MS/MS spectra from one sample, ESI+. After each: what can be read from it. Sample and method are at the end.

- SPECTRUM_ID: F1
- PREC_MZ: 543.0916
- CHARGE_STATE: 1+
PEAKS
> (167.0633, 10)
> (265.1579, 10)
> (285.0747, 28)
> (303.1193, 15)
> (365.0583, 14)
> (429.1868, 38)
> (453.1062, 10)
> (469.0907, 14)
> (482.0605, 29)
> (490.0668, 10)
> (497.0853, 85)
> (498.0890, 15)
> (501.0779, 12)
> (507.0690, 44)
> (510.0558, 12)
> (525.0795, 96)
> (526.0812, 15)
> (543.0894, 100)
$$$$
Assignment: Fragments: 525.0795 C29H17O10+, 507.0690 C29H15O9+, 497.0853 C28H17O9+, 469.0907 C27H17O8+. The ion is C29H19O11+. (p = 0.94). Retention time: 5.0 min.

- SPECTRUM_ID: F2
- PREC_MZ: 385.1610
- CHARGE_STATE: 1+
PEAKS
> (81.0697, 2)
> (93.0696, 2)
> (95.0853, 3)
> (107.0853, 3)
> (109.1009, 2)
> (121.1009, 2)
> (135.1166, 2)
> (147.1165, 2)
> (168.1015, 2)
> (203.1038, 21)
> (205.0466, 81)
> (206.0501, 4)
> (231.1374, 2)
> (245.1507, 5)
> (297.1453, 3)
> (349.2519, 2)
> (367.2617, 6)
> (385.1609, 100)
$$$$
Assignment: C20H26NaO6+; most likely C20H26O6 as [M+Na]+. No structure assigned. (p = 0.96). Retention time: 5.0 min.

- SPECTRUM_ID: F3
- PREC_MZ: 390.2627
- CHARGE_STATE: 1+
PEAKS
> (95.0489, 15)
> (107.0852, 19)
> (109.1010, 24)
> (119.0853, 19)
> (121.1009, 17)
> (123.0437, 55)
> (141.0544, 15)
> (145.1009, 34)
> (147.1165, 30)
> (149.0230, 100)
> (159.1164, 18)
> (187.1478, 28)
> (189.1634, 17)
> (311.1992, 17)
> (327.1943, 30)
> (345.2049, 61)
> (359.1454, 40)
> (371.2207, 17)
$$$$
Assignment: C23H36NO4+; most likely C23H32O4 as [M+NH4]+. No structure assigned. (p = 0.94). Retention time: 4.9 min.

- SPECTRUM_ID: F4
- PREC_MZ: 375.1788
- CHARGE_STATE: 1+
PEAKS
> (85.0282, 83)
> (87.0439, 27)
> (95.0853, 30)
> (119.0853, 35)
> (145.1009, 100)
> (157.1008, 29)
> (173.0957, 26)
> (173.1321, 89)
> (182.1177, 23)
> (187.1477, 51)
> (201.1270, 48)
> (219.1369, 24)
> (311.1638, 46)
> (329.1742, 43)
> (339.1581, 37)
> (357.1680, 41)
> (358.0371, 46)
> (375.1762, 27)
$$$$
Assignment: The ion is C21H27O6+. (p = 1.00). Retention time: 4.9 min.

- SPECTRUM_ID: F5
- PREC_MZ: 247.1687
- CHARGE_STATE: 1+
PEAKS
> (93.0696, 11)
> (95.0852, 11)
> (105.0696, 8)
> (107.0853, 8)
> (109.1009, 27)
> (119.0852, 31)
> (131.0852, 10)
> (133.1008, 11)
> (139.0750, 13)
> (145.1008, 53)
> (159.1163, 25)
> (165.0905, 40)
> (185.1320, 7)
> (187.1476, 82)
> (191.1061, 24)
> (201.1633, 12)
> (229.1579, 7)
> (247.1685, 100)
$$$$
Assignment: Fragments: 187.1476 C14H19+, 145.1008 C11H13+. The ion is C16H23O2+. (p = 1.00). Retention time: 5.0 min.

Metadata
Organism or sample type: Alternaria
Acquired on: Q Exactive
Run details: material: fungal culture extract; time: 3 weeks; extract: ethyl acetate; method: C18 reverse phase, positive ESI, Q Exactive
Study: Chemical and Genetic Fungal Diversity
